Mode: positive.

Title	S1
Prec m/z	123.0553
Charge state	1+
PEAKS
123.055|100 [C6H7N2O+ (precursor)]  80.049|43 [C5H6N+]
96.044|13 [C5H6NO+]  53.039|4 [C4H5+]
78.034|3 [C5H4N+]  106.029|1 [C6H4NO+]
68.049|1 [C4H6N+]  105.074|1
END
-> [M+H]+ of Nicotinamide (C6H6N2O); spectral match. c1ccncc1C(=N)O A positional isomer or stereoisomer could give the same spectrum. (Pyridines and derivatives). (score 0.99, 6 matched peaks). It comes off at 8.0 min. Collision energy 57.

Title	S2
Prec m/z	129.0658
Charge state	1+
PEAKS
83.060|100 [C4H7N2+]  129.066|24 [C5H9N2O2+ (precursor)]
56.050|10 [C3H6N+]  112.099|6
END
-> C5H9N2O2+; most likely C5H8N2O2 as [M+H]+. No structure assigned. Class: Carboxylic acids and derivatives. Confidence 0.96. It comes off at 8.3 min. Collision energy 57.
Ranked candidates for C5H8N2O2 [M+H]+: 3-methyl-4,5-dihydro-1H-pyrazole-5-carboxylic acid, CC1=NNC(C(=O)O)C1 10%; 2-Amino-4-cyanobutanoic acid, N#CCCC(N)C(=O)O 6%; 2-methyl-4,5-dihydro-1H-imidazole-5-carboxylic acid, CC1=NCC(C(=O)O)N1 5%; 1,4,5,6-tetrahydropyridazine-6-carboxylic acid, O=C(O)C1CCC=NN1 4%; not listed 75%

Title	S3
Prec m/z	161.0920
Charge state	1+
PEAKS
58.065|100 [C3H8N+]  74.060|10 [C3H8NO+]
102.055|6 [C4H8NO2+]  120.066|5 [C4H10NO3+]
80.873|4
END
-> Composition C6H13N2O3+; not identified further. Class: Carboxylic acids and derivatives. Confidence 1.00. It comes off at 8.3 min. Collision energy 57.

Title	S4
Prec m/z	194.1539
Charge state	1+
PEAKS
194.154|100 [C12H20NO+ (precursor)]  67.054|4 [C5H7+]
70.065|4 [C4H8N+]  79.054|4 [C6H7+]
81.070|3 [C6H9+]  93.070|3 [C7H9+]
98.060|3 [C5H8NO+]  84.081|2 [C5H10N+]
84.044|2 [C4H6NO+]  135.044|2
107.049|2 [C7H7O+]  55.054|2 [C4H7+]
95.049|1 [C6H7O+]  91.054|1 [C7H7+]
95.085|1 [C7H11+]  55.018|1 [C3H3O+]
56.050|1 [C3H6N+]  176.144|1 [C12H18N+]
END
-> C12H20NO+; most likely C12H19NO as [M+H]+. No structure assigned. Confidence 0.85. It comes off at 8.0 min. Collision energy 57.
Ranked candidates for C12H19NO [M+H]+: 1-azatricyclo[7.3.1.05,13]tridecan-2-one, O=C1CCC2CCCC3CCCN1C32 15%; 4-methyl-9-azatricyclo[7.3.0.03,5]dodecan-8-one, CC1C2CCC(=O)N3CCCC3CC12 6%; C=CCC1CCCC(=O)N2CCCC12 5%; not listed 74%

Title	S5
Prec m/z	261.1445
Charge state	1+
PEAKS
86.096|100 [C5H12N+]  132.102|69 [C6H14NO2+]
84.044|64 [C4H6NO+]  261.143|49 [C11H21N2O5+ (precursor)]
56.050|15 [C3H6N+]  69.070|12
198.112|12 [C10H16NO3+]  130.050|8 [C5H8NO3+]
244.118|6 [C11H18NO5+]  157.134|6
207.978|5
END
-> [M+H]+, C11H20N2O5, CC(C)CC(NC(=O)CCC(N)C(=O)O)C(=O)O, gamma-Glutamylleucine [level 2] Isomers are not excluded. (Organic acids and derivatives > Carboxylic acids and derivatives). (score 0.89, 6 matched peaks). It comes off at 8.1 min. Collision energy 57.

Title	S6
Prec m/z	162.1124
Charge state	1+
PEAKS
162.112|100 [C7H16NO3+ (precursor)]  103.039|31 [C4H7O3+]
116.071|26 [C5H10NO2+]  60.081|26 [C3H10N+]
85.028|12 [C4H5O2+]  102.091|12 [C5H12NO+]
84.044|9 [C4H6NO+]  58.065|5 [C3H8N+]
73.029|5 [C3H5O2+]  72.044|4 [C3H6NO+]
130.050|3  59.073|3
56.050|3 [C3H6N+]  70.065|3 [C4H8N+]
END
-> Composition C7H16NO3+; not identified further. Class: Organonitrogen compounds. Confidence 1.00. It comes off at 8.0 min. Collision energy 57.

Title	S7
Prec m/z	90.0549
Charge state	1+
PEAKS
90.055|100 [C3H8NO2+ (precursor)]  72.044|43 [C3H6NO+]
61.029|15 [C2H5O2+]  73.028|6 [C3H5O2+]
END
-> C3H8NO2+; most likely C3H7NO2 as [M+H]+. No structure assigned. Confidence 0.99. It comes off at 8.1 min. Collision energy 57.
Ranked candidates for C3H7NO2 [M+H]+: beta-Alanine, NCCC(=O)O 12%; not listed 88%

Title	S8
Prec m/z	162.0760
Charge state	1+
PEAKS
116.071|100 [C5H10NO2+]  103.039|32 [C4H7O3+]
84.045|31 [C4H6NO+]  60.081|29 [C3H10N+]
70.065|20 [C4H8N+]  73.029|19 [C3H5O2+]
85.028|15 [C4H5O2+]  72.044|14 [C3H6NO+]
88.076|13 [C4H10NO+]  102.092|9
141.998|7
END
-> C6H12NO4+; most likely C6H11NO4 as [M+H]+. No structure assigned. Confidence 0.91. It comes off at 8.2 min. Collision energy 57.

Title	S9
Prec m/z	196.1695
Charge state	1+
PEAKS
196.170|100 [C12H22NO+ (precursor)]  67.054|5 [C5H7+]
55.054|5 [C4H7+]  81.070|5 [C6H9+]
95.085|4 [C7H11+]  84.044|4 [C4H6NO+]
69.070|2 [C5H9+]  79.054|2 [C6H7+]
93.070|1 [C7H9+]  83.085|1 [C6H11+]
84.081|1 [C5H10N+]  70.065|1 [C4H8N+]
91.054|1 [C7H7+]  56.050|1 [C3H6N+]
53.039|1 [C4H5+]  178.159|1 [C12H20N+]
119.085|1 [C9H11+]  105.070|1 [C8H9+]
END
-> C12H22NO+; most likely C12H21NO as [M+H]+. No structure assigned. Confidence 0.75. It comes off at 8.0 min. Collision energy 57.
Ranked candidates for C12H21NO [M+H]+: 5-[(E)-oct-1-enyl]pyrrolidin-2-one, CCCCCCC=CC1CCC(=O)N1 16%; not listed 84%

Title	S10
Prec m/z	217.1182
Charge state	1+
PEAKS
116.071|100 [C5H10NO2+]  70.065|59 [C4H8N+]
74.060|50 [C3H8NO+]  217.118|32 [C9H17N2O4+ (precursor)]
80.948|15  56.050|9 [C3H6N+]
199.108|9 [C9H15N2O3+]  96.053|8
144.000|7  95.049|6
161.027|6  53.039|6
142.996|6  54.042|5
90.977|5  106.048|5
78.042|3  105.045|3
END
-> [M+H]+ of C9H16N2O4. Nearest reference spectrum H-thr-pro-oh, CC(O)C(N)C(=O)N1CCCC1C(=O)O; the fit is partial, so an isomer is as likely. Compound class: Organic acids and derivatives > Carboxylic acids and derivatives. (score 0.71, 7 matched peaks). It comes off at 8.1 min. Collision energy 57.

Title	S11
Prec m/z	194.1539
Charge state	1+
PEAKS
194.154|100 [C12H20NO+ (precursor)]  67.054|4 [C5H7+]
70.065|4 [C4H8N+]  81.070|3 [C6H9+]
79.054|3 [C6H7+]  98.060|3 [C5H8NO+]
84.044|2 [C4H6NO+]  93.070|2 [C7H9+]
84.080|2 [C5H10N+]  91.054|2 [C7H7+]
107.049|2 [C7H7O+]  55.018|1 [C3H3O+]
95.085|1 [C7H11+]  135.044|1
95.049|1 [C6H7O+]  55.054|1 [C4H7+]
134.019|1  56.050|1 [C3H6N+]
END
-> C12H20NO+; most likely C12H19NO as [M+H]+. No structure assigned. Confidence 0.84. It comes off at 8.1 min. Collision energy 57.
Ranked candidates for C12H19NO [M+H]+: 1-azatricyclo[7.3.1.05,13]tridecan-2-one, O=C1CCC2CCCC3CCCN1C32 15%; 4-methyl-9-azatricyclo[7.3.0.03,5]dodecan-8-one, CC1C2CCC(=O)N3CCCC3CC12 6%; C=CCC1CCCC(=O)N2CCCC12 5%; not listed 74%

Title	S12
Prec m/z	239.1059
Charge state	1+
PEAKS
239.106|100 [C8H19N2O4S+ (precursor)]  131.118|18 [C6H15N2O+]
70.065|13 [C4H8N+]  88.076|13 [C4H10NO+]
152.037|7 [C4H10NO3S+]  97.076|6 [C5H9N2+]
99.092|6 [C5H11N2+]  84.081|5 [C5H10N+]
136.076|5  56.050|4
112.099|4  128.094|4
91.054|3  192.056|2
143.118|2 [C7H15N2O+]  164.037|2 [C5H10NO3S+]
100.076|2 [C5H10NO+]  113.107|1
END
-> Tentative: 4-(2-Hydroxyethyl)-1-piperazineethanesulfonic acid (C8H18N2O4S, [M+H]+), O=S(=O)([O-])CCN1CC[NH+](CCO)CC1, or a close isomer. (Diazinanes). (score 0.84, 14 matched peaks). It comes off at 8.1 min. Collision energy 57.

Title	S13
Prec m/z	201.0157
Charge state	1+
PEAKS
98.984|100 [H4O4P+]  103.039|47 [C4H7O3+]
140.995|16 [C2H6O5P+]  71.013|6 [C3H3O2+]
61.028|4 [C2H5O2+]  201.016|4 [C4H10O7P+ (precursor)]
62.982|4  158.964|2
END
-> C4H10O7P+; most likely C4H9O7P as [M+H]+. No structure assigned. Confidence 0.99. It comes off at 8.0 min. Collision energy 57.
Ranked candidates for C4H9O7P [M+H]+: COC(=O)C(O)COP(=O)(O)O (in silico) 20%; Erythrose 4-phosphate, O=CC(O)C(O)COP(=O)(O)O 8%; not listed 72%

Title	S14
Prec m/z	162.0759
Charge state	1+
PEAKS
116.071|100 [C5H10NO2+]  84.044|48 [C4H6NO+]
103.039|33 [C4H7O3+]  73.028|24 [C3H5O2+]
60.081|21 [C3H10N+]  58.995|21
85.028|16 [C4H5O2+]  130.050|10 [C5H8NO3+]
70.066|10 [C4H8N+]  72.044|9 [C3H6NO+]
56.050|9 [C3H6N+]  69.032|8
END
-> C6H12NO4+; most likely C6H11NO4 as [M+H]+. No structure assigned. Confidence 0.90. It comes off at 8.2 min. Collision energy 57.

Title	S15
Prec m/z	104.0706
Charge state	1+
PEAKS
87.044|100 [C4H7O2+]  58.065|67 [C3H8N+]
56.050|57 [C3H6N+]  62.929|49
60.081|48 [C3H10N+]  69.033|35 [C4H5O+]
90.990|27  56.011|27
END
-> Composition C4H10NO2+; not identified further. Confidence 1.00. It comes off at 7.9 min. Collision energy 57.

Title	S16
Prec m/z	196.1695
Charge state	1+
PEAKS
196.169|100 [C12H22NO+ (precursor)]  67.054|5 [C5H7+]
55.054|5 [C4H7+]  81.070|5 [C6H9+]
95.085|4 [C7H11+]  84.044|4 [C4H6NO+]
79.054|2 [C6H7+]  69.070|2 [C5H9+]
91.054|1 [C7H7+]  93.070|1 [C7H9+]
70.065|1 [C4H8N+]  55.018|1 [C3H3O+]
84.081|1 [C5H10N+]  83.085|1 [C6H11+]
56.050|1 [C3H6N+]  53.039|1 [C4H5+]
178.159|1 [C12H20N+]  119.085|1 [C9H11+]
END
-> C12H22NO+; most likely C12H21NO as [M+H]+. No structure assigned. Confidence 0.75. It comes off at 8.2 min. Collision energy 57.
Ranked candidates for C12H21NO [M+H]+: 5-[(E)-oct-1-enyl]pyrrolidin-2-one, CCCCCCC=CC1CCC(=O)N1 16%; not listed 84%

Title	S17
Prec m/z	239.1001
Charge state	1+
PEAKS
239.100|100 [C9H16N2NaO4+ (precursor)]  195.074|56 [C7H12N2NaO3+]
142.048|30 [C4H9NNaO3+]  98.021|9 [C2H5NNaO2+]
114.033|3  182.982|2
220.806|2  137.935|2
END
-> C9H16N2NaO4+; most likely C9H16N2O4 as [M+Na]+. No structure assigned. Class: Carboxylic acids and derivatives. Confidence 0.99. It comes off at 8.2 min. Collision energy 57.
Ranked candidates for C9H16N2O4 [M+Na]+: H-thr-pro-oh, CC(O)C(N)C(=O)N1CCCC1C(=O)O 44%; prolylthreonine, CC(O)C(NC(=O)C1CCCN1)C(=O)O 7%; not listed 49%

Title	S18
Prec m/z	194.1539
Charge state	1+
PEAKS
194.154|100 [C12H20NO+ (precursor)]  70.065|3 [C4H8N+]
67.054|3 [C5H7+]  81.070|3 [C6H9+]
79.054|2 [C6H7+]  98.060|2 [C5H8NO+]
93.070|2 [C7H9+]  84.080|2 [C5H10N+]
55.054|2 [C4H7+]  91.054|2 [C7H7+]
84.044|2 [C4H6NO+]  55.018|1 [C3H3O+]
95.049|1 [C6H7O+]  135.044|1
107.085|1 [C8H11+]  95.086|1 [C7H11+]
56.050|1 [C3H6N+]  86.096|1 [C5H12N+]
END
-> C12H20NO+; most likely C12H19NO as [M+H]+. No structure assigned. Confidence 0.85. It comes off at 8.1 min. Collision energy 57.
Ranked candidates for C12H19NO [M+H]+: 1-azatricyclo[7.3.1.05,13]tridecan-2-one, O=C1CCC2CCCC3CCCN1C32 15%; 4-methyl-9-azatricyclo[7.3.0.03,5]dodecan-8-one, CC1C2CCC(=O)N3CCCC3CC12 6%; C=CCC1CCCC(=O)N2CCCC12 5%; not listed 74%

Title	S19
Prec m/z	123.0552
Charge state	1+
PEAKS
123.055|100 [C6H7N2O+ (precursor)]  80.049|42 [C5H6N+]
96.044|14 [C5H6NO+]  53.039|5 [C4H5+]
78.034|2 [C5H4N+]  68.050|1 [C4H6N+]
END
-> Level 2: Nicotinamide | C6H6N2O | [M+H]+ | N=C(O)c1cccnc1 No standard was run, so an isomer is possible. (Pyridines and derivatives). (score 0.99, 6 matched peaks). It comes off at 8.2 min. Collision energy 57.

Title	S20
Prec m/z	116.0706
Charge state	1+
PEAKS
70.065|100 [C4H8N+]  116.071|36 [C5H10NO2+ (precursor)]
72.045|5 [C3H6NO+]  98.071|3
END
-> Composition C5H10NO2+; not identified further. Class: Carboxylic acids and derivatives. May be an in-source fragment. Confidence 1.00. It comes off at 8.2 min. Collision energy 57.

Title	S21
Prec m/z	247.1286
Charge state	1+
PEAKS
86.096|100 [C5H12N+]  132.102|100 [C6H14NO2+]
201.124|84 [C9H17N2O3+]  88.039|74 [C3H6NO2+]
247.129|63 [C10H19N2O5+ (precursor)]  212.092|46 [C10H14NO4+]
187.108|31 [C8H15N2O3+]  229.119|25 [C10H17N2O4+]
141.102|19 [C7H13N2O+]  166.086|16 [C9H12NO2+]
69.070|15 [C5H9+]  183.112|13 [C9H15N2O2+]
110.024|12 [C5H4NO2+]  113.107|8 [C6H13N2+]
73.029|7  124.982|6
END
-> Tentative: aspartylleucine (C10H18N2O5, [M+H]+), CC(C)CC(NC(=O)C(N)CC(=O)O)C(=O)O, or a close isomer. Belongs to Carboxylic acids and derivatives. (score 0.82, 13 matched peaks). It comes off at 8.1 min. Collision energy 57.

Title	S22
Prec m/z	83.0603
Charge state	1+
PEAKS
83.060|100 [C4H7N2+ (precursor)]  56.050|36 [C3H6N+]
66.034|2 [C4H4N+]  55.910|2
53.009|2  52.042|2
END
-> Composition C4H7N2+; not identified further. Confidence 1.00. It comes off at 8.2 min. Collision energy 57.

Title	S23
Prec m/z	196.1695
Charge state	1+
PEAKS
196.169|100 [C12H22NO+ (precursor)]  67.054|6 [C5H7+]
55.054|6 [C4H7+]  81.070|5 [C6H9+]
95.086|4 [C7H11+]  84.044|4 [C4H6NO+]
79.054|2 [C6H7+]  69.070|2 [C5H9+]
93.070|1 [C7H9+]  70.065|1 [C4H8N+]
83.085|1 [C6H11+]  91.054|1 [C7H7+]
84.081|1 [C5H10N+]  55.018|1 [C3H3O+]
119.085|1 [C9H11+]  56.050|1 [C3H6N+]
161.132|1 [C12H17+]  97.064|1 [C6H9O+]
END
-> C12H22NO+; most likely C12H21NO as [M+H]+. No structure assigned. Confidence 0.75. It comes off at 8.1 min. Collision energy 57.
Ranked candidates for C12H21NO [M+H]+: 5-[(E)-oct-1-enyl]pyrrolidin-2-one, CCCCCCC=CC1CCC(=O)N1 16%; not listed 84%

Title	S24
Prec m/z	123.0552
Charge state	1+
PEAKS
123.055|100 [C6H7N2O+ (precursor)]  80.049|54 [C5H6N+]
96.044|16 [C5H6NO+]  53.039|6 [C4H5+]
78.034|4 [C5H4N+]  106.029|2 [C6H4NO+]
END
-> [M+H]+, C6H6N2O, N=C(O)c1cccnc1, Nicotinamide [level 2]. Class: Organoheterocyclic compounds / Pyridines and derivatives. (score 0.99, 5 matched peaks). It comes off at 8.1 min. Collision energy 57.

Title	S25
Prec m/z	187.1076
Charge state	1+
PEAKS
84.081|100 [C5H10N+]  129.102|39 [C6H13N2O+]
130.086|19 [C6H12NO2+]  70.065|13 [C4H8N+]
56.050|7 [C3H6N+]  147.113|7
67.055|4 [C5H7+]  172.097|4
60.056|3  154.052|3
END
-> Composition C8H15N2O3+; not identified further. Class: Carboxylic acids and derivatives. Confidence 1.00. It comes off at 8.2 min. Collision energy 57.

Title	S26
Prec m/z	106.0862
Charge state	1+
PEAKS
88.076|100 [C4H10NO+]  106.086|99 [C4H12NO2+ (precursor)]
70.065|86 [C4H8N+]  84.964|8
END
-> C4H12NO2+; most likely C4H11NO2 as [M+H]+. No structure assigned. Confidence 0.98. It comes off at 8.0 min. Collision energy 57.
Ranked candidates for C4H11NO2 [M+H]+: Diethanolamine, OCCNCCO 6%; 1-[hydroxy(methyl)amino]propan-2-ol, CC(O)CN(C)O 6%; 1-aminobutane-1,3-diol, CC(O)CC(N)O 4%; 1-(methylamino)propane-2,2-diol, CNCC(C)(O)O 3%; not listed 81%

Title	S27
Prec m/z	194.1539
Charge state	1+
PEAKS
194.154|100 [C12H20NO+ (precursor)]  70.065|4 [C4H8N+]
81.070|3 [C6H9+]  67.054|3 [C5H7+]
79.054|2 [C6H7+]  98.060|2 [C5H8NO+]
93.070|2 [C7H9+]  84.044|2 [C4H6NO+]
91.054|1 [C7H7+]  84.081|1 [C5H10N+]
95.049|1 [C6H7O+]  55.054|1 [C4H7+]
95.086|1 [C7H11+]  135.044|1
55.018|1 [C3H3O+]  107.049|1 [C7H7O+]
56.050|1 [C3H6N+]  107.086|1 [C8H11+]
END
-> C12H20NO+; most likely C12H19NO as [M+H]+. No structure assigned. Confidence 0.85. It comes off at 8.2 min. Collision energy 57.
Ranked candidates for C12H19NO [M+H]+: 1-azatricyclo[7.3.1.05,13]tridecan-2-one, O=C1CCC2CCCC3CCCN1C32 15%; 4-methyl-9-azatricyclo[7.3.0.03,5]dodecan-8-one, CC1C2CCC(=O)N3CCCC3CC12 6%; C=CCC1CCCC(=O)N2CCCC12 5%; not listed 74%

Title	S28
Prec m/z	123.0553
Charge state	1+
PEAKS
123.055|100 [C6H7N2O+ (precursor)]  80.049|43 [C5H6N+]
96.044|13 [C5H6NO+]  53.039|4 [C4H5+]
78.034|3 [C5H4N+]  106.029|1 [C6H4NO+]
END
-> Neutral formula C6H6N2O ([M+H]+); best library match Nicotinamide, SMILES N=C(O)c1cccnc1. Isomers are not excluded. Class: Organoheterocyclic compounds > Pyridines and derivatives. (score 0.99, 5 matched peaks). It comes off at 8.0 min. Collision energy 57.

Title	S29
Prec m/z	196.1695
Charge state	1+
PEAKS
196.169|100 [C12H22NO+ (precursor)]  81.070|5 [C6H9+]
67.054|5 [C5H7+]  55.054|5 [C4H7+]
95.085|4 [C7H11+]  84.044|4 [C4H6NO+]
69.070|2 [C5H9+]  79.054|2 [C6H7+]
91.054|1 [C7H7+]  83.085|1 [C6H11+]
55.018|1 [C3H3O+]  70.065|1 [C4H8N+]
56.050|1 [C3H6N+]  84.081|1 [C5H10N+]
149.133|1 [C11H17+]  93.070|1 [C7H9+]
178.159|1 [C12H20N+]  98.096|1 [C6H12N+]
END
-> C12H22NO+; most likely C12H21NO as [M+H]+. No structure assigned. Confidence 0.75. It comes off at 8.2 min. Collision energy 57.
Ranked candidates for C12H21NO [M+H]+: 5-[(E)-oct-1-enyl]pyrrolidin-2-one, CCCCCCC=CC1CCC(=O)N1 16%; not listed 84%

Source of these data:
Source: Homo sapiens
Acquired on: Thermo Q Exactive HF hybrid Orbitrap
Sample: time: 4 days; treatment: mock infection (DMEM only); material: A549 cells; strain: A549; genotype: Human
Study: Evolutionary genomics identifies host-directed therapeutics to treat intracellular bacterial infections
